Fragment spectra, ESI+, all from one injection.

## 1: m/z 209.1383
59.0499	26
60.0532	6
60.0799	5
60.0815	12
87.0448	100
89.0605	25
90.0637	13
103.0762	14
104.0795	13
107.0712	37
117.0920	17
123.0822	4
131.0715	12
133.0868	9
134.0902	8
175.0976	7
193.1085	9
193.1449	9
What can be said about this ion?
Ion C9H21O5+, likely [M+H]+ of C9H20O5; structure open. Likely class: Organooxygen compounds. tR 86 s.
Candidates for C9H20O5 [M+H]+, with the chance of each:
  COCCOCCOCCOCCO 0.43
  3-[2-[2-(2-hydroxyethoxy)ethoxy]ethoxy]propan-1-ol, OCCCOCCOCCOCCO (in silico) 0.03
  none of these 0.54

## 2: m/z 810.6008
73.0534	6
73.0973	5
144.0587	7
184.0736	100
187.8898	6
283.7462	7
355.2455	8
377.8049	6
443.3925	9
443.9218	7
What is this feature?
Level 3: PC 38:4 | C46H84NO8P | [M+H]+. tR 1048 s.

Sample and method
Sample origin: Komagataella phaffii
MS platform: Q Exactive HF
Extract: lipid extract
Method: reverse phase C18 (HSS T3), positive mode, Q Exactive HF
Study: Komagataella phaffii lipids RP 27min
Accession: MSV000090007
